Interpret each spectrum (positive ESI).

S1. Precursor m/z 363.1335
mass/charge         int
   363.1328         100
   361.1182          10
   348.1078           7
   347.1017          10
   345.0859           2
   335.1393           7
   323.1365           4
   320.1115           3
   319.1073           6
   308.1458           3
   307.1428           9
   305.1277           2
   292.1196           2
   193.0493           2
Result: No confident match or formula. RT 22.8 min.

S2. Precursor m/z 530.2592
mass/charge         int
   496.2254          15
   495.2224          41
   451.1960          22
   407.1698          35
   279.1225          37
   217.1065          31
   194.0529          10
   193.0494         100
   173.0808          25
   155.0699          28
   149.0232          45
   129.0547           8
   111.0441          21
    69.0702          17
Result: Ion C25H40NO11+, likely [M+NH4]+ of C25H36O11; structure open. (p = 0.98). RT 22.9 min.
Peak formulas, by exact mass: 69.0702 C5H9+; 111.0441 C6H7O2+; 129.0547 C6H9O3+; 149.0232 C8H5O3+; 155.0699 C8H11O3+; 173.0808 C8H13O4+; 193.0494 C10H9O4+; 217.1065 C10H17O5+; 279.1225 C15H19O5+; 451.1960 C23H31O9+ loss of C2H9NO2; 495.2224 C25H35O10+ loss of H2O + NH3

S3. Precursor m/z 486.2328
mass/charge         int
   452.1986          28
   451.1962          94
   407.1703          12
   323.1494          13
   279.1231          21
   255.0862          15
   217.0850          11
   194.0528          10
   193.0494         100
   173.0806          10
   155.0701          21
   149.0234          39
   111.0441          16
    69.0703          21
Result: Ion C23H36NO10+, likely [M+NH4]+ of C23H32O10; structure open. (p = 0.94). RT 22.5 min.
Peak formulas, by exact mass: 69.0703 C5H9+; 111.0441 C6H7O2+; 149.0234 C8H5O3+; 155.0701 C8H11O3+; 173.0806 C8H13O4+; 193.0494 C10H9O4+; 217.0850 C13H13O3+; 255.0862 C12H15O6+; 279.1231 C15H19O5+; 323.1494 C17H23O6+ loss of C6H13NO4; 407.1703 C21H27O8+ loss of C2H9NO2; 451.1962 C23H31O9+ loss of H2O + NH3

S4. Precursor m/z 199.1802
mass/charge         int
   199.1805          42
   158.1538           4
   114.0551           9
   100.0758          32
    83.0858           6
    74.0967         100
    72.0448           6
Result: Ion C11H23N2O+, likely [M+H]+ of C11H22N2O; structure open. Class: Organic carbonic acids and derivatives. (p = 0.94). RT 22.5 min.
Peak formulas, by exact mass: 72.0448 C3H6NO+ loss of C8H17N; 74.0967 C4H12N+ loss of C7H11NO; 83.0858 C6H11+ loss of C5H12N2O; 100.0758 C5H10NO+ loss of C6H13N; 158.1538 C9H20NO+ loss of C2H3N; 199.1805 C11H23N2O+ precursor
Candidates for C11H22N2O [M+H]+, with the chance of each: 3-cyclohexyl-1,1-diethylurea, CCN(CC)C(=O)NC1CCCCC1: 20%; other: 80%

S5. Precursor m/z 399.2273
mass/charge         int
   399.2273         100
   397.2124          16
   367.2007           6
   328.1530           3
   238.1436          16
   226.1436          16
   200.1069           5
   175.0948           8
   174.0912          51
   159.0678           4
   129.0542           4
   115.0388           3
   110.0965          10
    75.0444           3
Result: Level 3: C23H30N2O4 | [M+H]+ | Mitragynine or isomer | CCC1CN2CCc3c([nH]c4cccc(OC)c34)C2CC1C(=COC)C(=O)OC. RT 22.8 min.
Peak formulas, by exact mass: 75.0444 C3H7O2+; 110.0965 C7H12N+; 129.0542 C6H9O3+; 174.0912 C11H12NO+; 200.1069 C13H14NO+ loss of C10H17NO3; 226.1436 C12H20NO3+ loss of C11H11NO; 238.1436 C13H20NO3+ loss of C10H11NO; 367.2007 C22H27N2O3+ loss of CH4O; 399.2273 C23H31N2O4+ precursor

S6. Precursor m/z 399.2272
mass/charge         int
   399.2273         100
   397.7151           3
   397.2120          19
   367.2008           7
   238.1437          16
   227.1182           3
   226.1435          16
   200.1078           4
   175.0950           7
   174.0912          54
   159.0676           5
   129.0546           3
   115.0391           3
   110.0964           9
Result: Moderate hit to Mitragynine, CCC1CN2CCc3c([nH]c4cccc(OC)c34)C2CC1C(=COC)C(=O)OC; C23H30N2O4 as [M+H]+. The formula is firmer than the structure. RT 22.7 min.
Peak formulas, by exact mass: 110.0964 C7H12N+; 129.0546 C6H9O3+; 174.0912 C11H12NO+; 200.1078 C13H14NO+ loss of C10H17NO3; 226.1435 C12H20NO3+ loss of C11H11NO; 238.1437 C13H20NO3+ loss of C10H11NO; 367.2008 C22H27N2O3+ loss of CH4O; 399.2273 C23H31N2O4+ precursor

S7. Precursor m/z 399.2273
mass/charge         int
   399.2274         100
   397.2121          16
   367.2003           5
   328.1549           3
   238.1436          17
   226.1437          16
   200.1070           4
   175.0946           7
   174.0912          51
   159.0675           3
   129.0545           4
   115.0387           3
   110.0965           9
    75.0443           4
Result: Tentative: Mitragynine (C23H30N2O4, [M+H]+), c12c(OC)cccc1[nH]c1c2CCN2CC(CC)C(C(=COC)C(=O)OC)CC12, or a close isomer. RT 22.9 min.
Peak formulas, by exact mass: 75.0443 C3H7O2+; 110.0965 C7H12N+; 129.0545 C6H9O3+; 174.0912 C11H12NO+; 200.1070 C13H14NO+ loss of C10H17NO3; 226.1437 C12H20NO3+ loss of C11H11NO; 238.1436 C13H20NO3+ loss of C10H11NO; 328.1549 C19H22NO4+ loss of C4H9N; 367.2003 C22H27N2O3+ loss of CH4O; 399.2274 C23H31N2O4+ precursor

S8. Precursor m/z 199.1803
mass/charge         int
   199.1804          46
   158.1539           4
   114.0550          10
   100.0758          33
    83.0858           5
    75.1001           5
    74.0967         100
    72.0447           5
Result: Ion C11H23N2O+, likely [M+H]+ of C11H22N2O; structure open. (p = 0.94). RT 22.9 min.
Peak formulas, by exact mass: 72.0447 C3H6NO+ loss of C8H17N; 74.0967 C4H12N+ loss of C7H11NO; 83.0858 C6H11+ loss of C5H12N2O; 100.0758 C5H10NO+ loss of C6H13N; 158.1539 C9H20NO+ loss of C2H3N; 199.1804 C11H23N2O+ precursor
Candidates for C11H22N2O [M+H]+, with the chance of each: 3-cyclohexyl-1,1-diethylurea, CCN(CC)C(=O)NC1CCCCC1: 20%; other: 80%

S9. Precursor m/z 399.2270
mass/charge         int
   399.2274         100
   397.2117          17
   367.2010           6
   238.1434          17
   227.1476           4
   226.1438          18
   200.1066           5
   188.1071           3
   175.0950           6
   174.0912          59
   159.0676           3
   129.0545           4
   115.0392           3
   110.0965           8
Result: Level 3: C23H30N2O4 | [M+H]+ | Mitragynine or isomer | CCC1CN2CCc3c([nH]c4cccc(OC)c34)C2CC1C(=COC)C(=O)OC. RT 22.6 min.
Peak formulas, by exact mass: 110.0965 C7H12N+; 129.0545 C6H9O3+; 174.0912 C11H12NO+; 188.1071 C12H14NO+; 200.1066 C13H14NO+ loss of C10H17NO3; 226.1438 C12H20NO3+ loss of C11H11NO; 238.1434 C13H20NO3+ loss of C10H11NO; 367.2010 C22H27N2O3+ loss of CH4O; 399.2274 C23H31N2O4+ precursor

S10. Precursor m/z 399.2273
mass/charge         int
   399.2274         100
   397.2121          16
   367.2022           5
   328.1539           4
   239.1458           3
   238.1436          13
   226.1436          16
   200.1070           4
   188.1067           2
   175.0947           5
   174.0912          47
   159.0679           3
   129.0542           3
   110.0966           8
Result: Level 3: C23H30N2O4 | [M+H]+ | Mitragynine or isomer | CCC1CN2CCc3c([nH]c4cccc(OC)c34)C2CC1C(=COC)C(=O)OC. RT 22.8 min.
Peak formulas, by exact mass: 110.0966 C7H12N+; 129.0542 C6H9O3+; 174.0912 C11H12NO+; 188.1067 C12H14NO+; 200.1070 C13H14NO+ loss of C10H17NO3; 226.1436 C12H20NO3+ loss of C11H11NO; 238.1436 C13H20NO3+ loss of C10H11NO; 328.1539 C19H22NO4+ loss of C4H9N; 367.2022 C22H27N2O3+ loss of CH4O; 399.2274 C23H31N2O4+ precursor

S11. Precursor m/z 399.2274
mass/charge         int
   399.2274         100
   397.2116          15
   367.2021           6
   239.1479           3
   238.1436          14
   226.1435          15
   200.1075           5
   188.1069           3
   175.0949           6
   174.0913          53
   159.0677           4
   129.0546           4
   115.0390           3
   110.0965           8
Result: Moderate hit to Mitragynine, CCC1CN2CCc3c([nH]c4cccc(OC)c34)C2CC1C(=COC)C(=O)OC; C23H30N2O4 as [M+H]+. The formula is firmer than the structure. RT 22.9 min.
Peak formulas, by exact mass: 110.0965 C7H12N+; 129.0546 C6H9O3+; 174.0913 C11H12NO+; 188.1069 C12H14NO+; 200.1075 C13H14NO+ loss of C10H17NO3; 226.1435 C12H20NO3+ loss of C11H11NO; 238.1436 C13H20NO3+ loss of C10H11NO; 367.2021 C22H27N2O3+ loss of CH4O; 399.2274 C23H31N2O4+ precursor

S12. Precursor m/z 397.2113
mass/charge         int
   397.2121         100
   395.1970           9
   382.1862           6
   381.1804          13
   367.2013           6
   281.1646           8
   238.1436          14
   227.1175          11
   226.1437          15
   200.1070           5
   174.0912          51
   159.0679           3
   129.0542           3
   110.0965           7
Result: Ion C23H29N2O4+, likely [M+H]+ of C23H28N2O4; structure open. (p = 0.95). RT 22.6 min.
Peak formulas, by exact mass: 110.0965 C7H12N+; 129.0542 C6H9O3+; 174.0912 C11H12NO+; 200.1070 C13H14NO+ loss of C10H15NO3; 226.1437 C12H20NO3+ loss of C11H9NO; 227.1175 C14H15N2O+ loss of C9H14O3; 238.1436 C13H20NO3+ loss of C10H9NO; 281.1646 C18H21N2O+ loss of C5H8O3; 367.2013 C22H27N2O3+ loss of CH2O; 381.1804 C22H25N2O4+ loss of CH4; 397.2121 C23H29N2O4+ precursor
Candidates for C23H28N2O4 [M+H]+, with the chance of each: Paynantheine, C=CC1CN2CCc3c([nH]c4cccc(OC)c34)C2CC1C(=COC)C(=O)OC: 46%; other: 54%

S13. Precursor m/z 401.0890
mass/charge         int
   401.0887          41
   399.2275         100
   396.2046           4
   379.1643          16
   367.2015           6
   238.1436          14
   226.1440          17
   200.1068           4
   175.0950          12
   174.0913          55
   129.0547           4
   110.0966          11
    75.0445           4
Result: Unassigned. RT 22.6 min.

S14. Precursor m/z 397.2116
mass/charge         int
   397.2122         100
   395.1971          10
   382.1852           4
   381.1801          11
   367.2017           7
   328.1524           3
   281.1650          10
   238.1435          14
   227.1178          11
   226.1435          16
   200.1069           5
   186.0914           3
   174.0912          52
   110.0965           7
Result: Ion C23H29N2O4+, likely [M+H]+ of C23H28N2O4; structure open. (p = 0.95). RT 22.8 min.
Peak formulas, by exact mass: 110.0965 C7H12N+; 174.0912 C11H12NO+; 186.0914 C12H12NO+; 200.1069 C13H14NO+ loss of C10H15NO3; 226.1435 C12H20NO3+ loss of C11H9NO; 227.1178 C14H15N2O+ loss of C9H14O3; 238.1435 C13H20NO3+ loss of C10H9NO; 281.1650 C18H21N2O+ loss of C5H8O3; 367.2017 C22H27N2O3+ loss of CH2O; 381.1801 C22H25N2O4+ loss of CH4; 397.2122 C23H29N2O4+ precursor
Candidates for C23H28N2O4 [M+H]+, with the chance of each: Paynantheine, C=CC1CN2CCc3c([nH]c4cccc(OC)c34)C2CC1C(=COC)C(=O)OC: 46%; other: 54%

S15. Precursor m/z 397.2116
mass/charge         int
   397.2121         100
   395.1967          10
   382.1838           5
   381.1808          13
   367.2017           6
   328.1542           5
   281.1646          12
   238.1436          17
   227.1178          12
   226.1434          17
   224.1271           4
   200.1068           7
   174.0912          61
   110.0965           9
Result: Ion C23H29N2O4+, likely [M+H]+ of C23H28N2O4; structure open. (p = 0.95). RT 22.6 min.
Peak formulas, by exact mass: 110.0965 C7H12N+; 174.0912 C11H12NO+; 200.1068 C13H14NO+ loss of C10H15NO3; 224.1271 C12H18NO3+ loss of C11H11NO; 226.1434 C12H20NO3+ loss of C11H9NO; 227.1178 C14H15N2O+ loss of C9H14O3; 238.1436 C13H20NO3+ loss of C10H9NO; 281.1646 C18H21N2O+ loss of C5H8O3; 328.1542 C19H22NO4+ loss of C4H7N; 367.2017 C22H27N2O3+ loss of CH2O; 381.1808 C22H25N2O4+ loss of CH4; 397.2121 C23H29N2O4+ precursor
Candidates for C23H28N2O4 [M+H]+, with the chance of each: Paynantheine, C=CC1CN2CCc3c([nH]c4cccc(OC)c34)C2CC1C(=COC)C(=O)OC: 46%; other: 54%

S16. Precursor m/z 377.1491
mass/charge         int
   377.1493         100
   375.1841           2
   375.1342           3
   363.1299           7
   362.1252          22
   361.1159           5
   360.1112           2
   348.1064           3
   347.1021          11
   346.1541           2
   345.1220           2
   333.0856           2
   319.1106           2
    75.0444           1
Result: No annotation. RT 22.8 min.

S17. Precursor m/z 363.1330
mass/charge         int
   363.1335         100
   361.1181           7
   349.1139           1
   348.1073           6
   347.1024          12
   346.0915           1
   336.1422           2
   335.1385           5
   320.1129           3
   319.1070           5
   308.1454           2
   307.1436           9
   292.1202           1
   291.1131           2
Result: No annotation. RT 22.6 min.

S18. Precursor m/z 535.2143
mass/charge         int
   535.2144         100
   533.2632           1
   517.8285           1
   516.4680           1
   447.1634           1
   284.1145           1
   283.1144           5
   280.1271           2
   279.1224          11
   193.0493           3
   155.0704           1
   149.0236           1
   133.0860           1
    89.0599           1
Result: Ion C25H36NaO11+, likely [M+Na]+ of C25H36O11; structure open. This ion alone may not settle the call. (p = 0.90). RT 22.8 min.
Peak formulas, by exact mass: 89.0599 C4H9O2+; 133.0860 C6H13O3+; 149.0236 C8H5O3+; 155.0704 C8H11O3+; 193.0493 C10H9O4+; 279.1224 C15H19O5+; 283.1144 C12H20NaO6+; 535.2144 C25H36NaO11+ precursor

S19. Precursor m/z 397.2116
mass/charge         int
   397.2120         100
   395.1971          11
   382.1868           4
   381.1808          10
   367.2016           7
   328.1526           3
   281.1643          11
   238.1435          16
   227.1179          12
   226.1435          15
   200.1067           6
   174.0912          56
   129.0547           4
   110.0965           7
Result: Ion C23H29N2O4+, likely [M+H]+ of C23H28N2O4; structure open. (p = 0.96). RT 22.5 min.
Peak formulas, by exact mass: 110.0965 C7H12N+; 129.0547 C6H9O3+; 174.0912 C11H12NO+; 200.1067 C13H14NO+ loss of C10H15NO3; 226.1435 C12H20NO3+ loss of C11H9NO; 227.1179 C14H15N2O+ loss of C9H14O3; 238.1435 C13H20NO3+ loss of C10H9NO; 281.1643 C18H21N2O+ loss of C5H8O3; 328.1526 C19H22NO4+ loss of C4H7N; 367.2016 C22H27N2O3+ loss of CH2O; 381.1808 C22H25N2O4+ loss of CH4; 397.2120 C23H29N2O4+ precursor
Candidates for C23H28N2O4 [M+H]+, with the chance of each: Paynantheine, C=CC1CN2CCc3c([nH]c4cccc(OC)c34)C2CC1C(=COC)C(=O)OC: 46%; other: 54%

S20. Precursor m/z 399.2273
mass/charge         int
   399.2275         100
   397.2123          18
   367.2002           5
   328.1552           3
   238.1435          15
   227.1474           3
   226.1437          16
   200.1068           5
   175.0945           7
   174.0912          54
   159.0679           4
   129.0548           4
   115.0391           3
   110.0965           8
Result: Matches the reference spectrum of Mitragynine. Formula C23H30N2O4, ion [M+H]+, structure COC=C(C(=O)OC)C1CC2c3[nH]c4cccc(OC)c4c3CCN2CC1CC. Regioisomers cannot be ruled out by MS2. RT 22.5 min.
Peak formulas, by exact mass: 110.0965 C7H12N+; 129.0548 C6H9O3+; 174.0912 C11H12NO+; 200.1068 C13H14NO+ loss of C10H17NO3; 226.1437 C12H20NO3+ loss of C11H11NO; 238.1435 C13H20NO3+ loss of C10H11NO; 328.1552 C19H22NO4+ loss of C4H9N; 367.2002 C22H27N2O3+ loss of CH4O; 399.2275 C23H31N2O4+ precursor

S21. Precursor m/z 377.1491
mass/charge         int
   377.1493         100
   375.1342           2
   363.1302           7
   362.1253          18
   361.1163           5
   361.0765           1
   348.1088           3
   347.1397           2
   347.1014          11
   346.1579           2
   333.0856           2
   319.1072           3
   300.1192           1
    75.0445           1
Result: Unknown. RT 22.8 min.

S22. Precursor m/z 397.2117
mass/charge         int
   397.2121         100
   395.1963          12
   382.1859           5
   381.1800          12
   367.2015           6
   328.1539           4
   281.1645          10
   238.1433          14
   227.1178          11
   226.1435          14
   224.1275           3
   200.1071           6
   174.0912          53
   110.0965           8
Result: Ion C23H29N2O4+, likely [M+H]+ of C23H28N2O4; structure open. (p = 0.96). RT 22.8 min.
Peak formulas, by exact mass: 110.0965 C7H12N+; 174.0912 C11H12NO+; 200.1071 C13H14NO+ loss of C10H15NO3; 224.1275 C12H18NO3+ loss of C11H11NO; 226.1435 C12H20NO3+ loss of C11H9NO; 227.1178 C14H15N2O+ loss of C9H14O3; 238.1433 C13H20NO3+ loss of C10H9NO; 281.1645 C18H21N2O+ loss of C5H8O3; 328.1539 C19H22NO4+ loss of C4H7N; 367.2015 C22H27N2O3+ loss of CH2O; 381.1800 C22H25N2O4+ loss of CH4; 397.2121 C23H29N2O4+ precursor
Candidates for C23H28N2O4 [M+H]+, with the chance of each: Paynantheine, C=CC1CN2CCc3c([nH]c4cccc(OC)c34)C2CC1C(=COC)C(=O)OC: 46%; other: 54%

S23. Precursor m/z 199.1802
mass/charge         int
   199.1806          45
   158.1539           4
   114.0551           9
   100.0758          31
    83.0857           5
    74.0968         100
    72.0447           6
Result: Ion C11H23N2O+, likely [M+H]+ of C11H22N2O; structure open. Class: Organic carbonic acids and derivatives. (p = 0.94). RT 22.8 min.
Peak formulas, by exact mass: 72.0447 C3H6NO+ loss of C8H17N; 74.0968 C4H12N+ loss of C7H11NO; 83.0857 C6H11+ loss of C5H12N2O; 100.0758 C5H10NO+ loss of C6H13N; 158.1539 C9H20NO+ loss of C2H3N; 199.1806 C11H23N2O+ precursor
Candidates for C11H22N2O [M+H]+, with the chance of each: 3-cyclohexyl-1,1-diethylurea, CCN(CC)C(=O)NC1CCCCC1: 20%; other: 80%

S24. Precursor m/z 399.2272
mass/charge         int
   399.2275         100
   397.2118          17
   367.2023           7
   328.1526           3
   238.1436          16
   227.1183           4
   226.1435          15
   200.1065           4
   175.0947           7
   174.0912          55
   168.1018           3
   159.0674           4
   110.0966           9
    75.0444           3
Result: [M+H]+ of C23H30N2O4. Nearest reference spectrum Mitragynine, O(C)C(=O)C(=COC)C1CC2c3[nH]c4cccc(OC)c4c3CCN2CC1CC; the fit is partial, so an isomer is as likely. RT 22.5 min.
Peak formulas, by exact mass: 110.0966 C7H12N+; 168.1018 C9H14NO2+; 174.0912 C11H12NO+; 200.1065 C13H14NO+ loss of C10H17NO3; 226.1435 C12H20NO3+ loss of C11H11NO; 238.1436 C13H20NO3+ loss of C10H11NO; 328.1526 C19H22NO4+ loss of C4H9N; 367.2023 C22H27N2O3+ loss of CH4O; 399.2275 C23H31N2O4+ precursor

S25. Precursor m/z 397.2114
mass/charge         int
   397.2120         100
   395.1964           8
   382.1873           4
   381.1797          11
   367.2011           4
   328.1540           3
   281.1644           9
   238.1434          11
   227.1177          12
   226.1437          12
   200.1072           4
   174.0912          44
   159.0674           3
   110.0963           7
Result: Ion C23H29N2O4+, likely [M+H]+ of C23H28N2O4; structure open. (p = 0.95). RT 22.7 min.
Peak formulas, by exact mass: 110.0963 C7H12N+; 174.0912 C11H12NO+; 200.1072 C13H14NO+ loss of C10H15NO3; 226.1437 C12H20NO3+ loss of C11H9NO; 227.1177 C14H15N2O+ loss of C9H14O3; 238.1434 C13H20NO3+ loss of C10H9NO; 281.1644 C18H21N2O+ loss of C5H8O3; 328.1540 C19H22NO4+ loss of C4H7N; 367.2011 C22H27N2O3+ loss of CH2O; 381.1797 C22H25N2O4+ loss of CH4; 397.2120 C23H29N2O4+ precursor
Candidates for C23H28N2O4 [M+H]+, with the chance of each: Paynantheine, C=CC1CN2CCc3c([nH]c4cccc(OC)c34)C2CC1C(=COC)C(=O)OC: 46%; other: 54%

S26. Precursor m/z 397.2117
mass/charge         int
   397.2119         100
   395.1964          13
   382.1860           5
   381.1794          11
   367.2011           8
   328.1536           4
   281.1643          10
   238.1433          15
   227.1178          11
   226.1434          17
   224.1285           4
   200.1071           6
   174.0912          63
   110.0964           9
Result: Ion C23H29N2O4+, likely [M+H]+ of C23H28N2O4; structure open. (p = 0.96). RT 22.9 min.
Peak formulas, by exact mass: 110.0964 C7H12N+; 174.0912 C11H12NO+; 200.1071 C13H14NO+ loss of C10H15NO3; 224.1285 C12H18NO3+ loss of C11H11NO; 226.1434 C12H20NO3+ loss of C11H9NO; 227.1178 C14H15N2O+ loss of C9H14O3; 238.1433 C13H20NO3+ loss of C10H9NO; 281.1643 C18H21N2O+ loss of C5H8O3; 328.1536 C19H22NO4+ loss of C4H7N; 367.2011 C22H27N2O3+ loss of CH2O; 381.1794 C22H25N2O4+ loss of CH4; 397.2119 C23H29N2O4+ precursor
Candidates for C23H28N2O4 [M+H]+, with the chance of each: Paynantheine, C=CC1CN2CCc3c([nH]c4cccc(OC)c34)C2CC1C(=COC)C(=O)OC: 46%; other: 54%

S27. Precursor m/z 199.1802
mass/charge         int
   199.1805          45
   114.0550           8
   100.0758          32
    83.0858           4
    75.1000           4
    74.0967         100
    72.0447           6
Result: Ion C11H23N2O+, likely [M+H]+ of C11H22N2O; structure open. Class: Organic carbonic acids and derivatives. (p = 0.95). RT 22.9 min.
Peak formulas, by exact mass: 72.0447 C3H6NO+ loss of C8H17N; 74.0967 C4H12N+ loss of C7H11NO; 83.0858 C6H11+ loss of C5H12N2O; 100.0758 C5H10NO+ loss of C6H13N; 199.1805 C11H23N2O+ precursor
Candidates for C11H22N2O [M+H]+, with the chance of each: 3-cyclohexyl-1,1-diethylurea, CCN(CC)C(=O)NC1CCCCC1: 20%; other: 80%

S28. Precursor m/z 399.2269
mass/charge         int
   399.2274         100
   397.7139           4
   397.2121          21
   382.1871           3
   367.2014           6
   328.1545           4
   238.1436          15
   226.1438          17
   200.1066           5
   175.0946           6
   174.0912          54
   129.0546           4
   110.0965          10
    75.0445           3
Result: C23H30N2O4, [M+H]+: Mitragynine or an isomer (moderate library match). CCC1CN2CCc3c([nH]c4cccc(OC)c34)C2CC1C(=COC)C(=O)OC. RT 22.6 min.
Peak formulas, by exact mass: 75.0445 C3H7O2+; 110.0965 C7H12N+; 129.0546 C6H9O3+; 174.0912 C11H12NO+; 200.1066 C13H14NO+ loss of C10H17NO3; 226.1438 C12H20NO3+ loss of C11H11NO; 238.1436 C13H20NO3+ loss of C10H11NO; 328.1545 C19H22NO4+ loss of C4H9N; 367.2014 C22H27N2O3+ loss of CH4O; 399.2274 C23H31N2O4+ precursor

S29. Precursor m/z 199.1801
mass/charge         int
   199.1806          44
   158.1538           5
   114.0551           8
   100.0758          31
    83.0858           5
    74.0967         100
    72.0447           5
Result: Ion C11H23N2O+, likely [M+H]+ of C11H22N2O; structure open. Class: Organic carbonic acids and derivatives. (p = 0.94). RT 22.5 min.
Peak formulas, by exact mass: 72.0447 C3H6NO+ loss of C8H17N; 74.0967 C4H12N+ loss of C7H11NO; 83.0858 C6H11+ loss of C5H12N2O; 100.0758 C5H10NO+ loss of C6H13N; 158.1538 C9H20NO+ loss of C2H3N; 199.1806 C11H23N2O+ precursor
Candidates for C11H22N2O [M+H]+, with the chance of each: 3-cyclohexyl-1,1-diethylurea, CCN(CC)C(=O)NC1CCCCC1: 20%; other: 80%

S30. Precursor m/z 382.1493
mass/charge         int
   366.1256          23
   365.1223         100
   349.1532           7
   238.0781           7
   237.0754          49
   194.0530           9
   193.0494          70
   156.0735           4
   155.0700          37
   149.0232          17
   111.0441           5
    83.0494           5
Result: Ion C18H24NO8+, likely [M+NH4]+ of C18H20O8; structure open. Class: Carboxylic acids and derivatives. (p = 0.92). RT 22.9 min.
Peak formulas, by exact mass: 83.0494 C5H7O+; 111.0441 C6H7O2+; 149.0232 C8H5O3+; 155.0700 C8H11O3+; 193.0494 C10H9O4+ loss of C8H15NO4; 237.0754 C12H13O5+ loss of C6H11NO3; 365.1223 C18H21O8+ loss of NH3
Candidates for C18H20O8 [M+NH4]+, with the chance of each: O=C1CCCCC(=O)OCCOC(=O)c2cccc(c2)C(=O)OCCO1: 15%; O=C1CCCCC(=O)OCCOC(=O)c2ccccc2C(=O)OCCO1 (in silico): 5%; O=C1CCCCC(=O)OCCOC(=O)c2ccc(cc2)C(=O)OCCO1 (in silico): 3%; other: 77%

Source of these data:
Species: Mitragyna speciosa
Instrument: Q Exactive Plus
Sample: method: positive mode, Q Exactive Plus; strain: red vein; material: leaf
Data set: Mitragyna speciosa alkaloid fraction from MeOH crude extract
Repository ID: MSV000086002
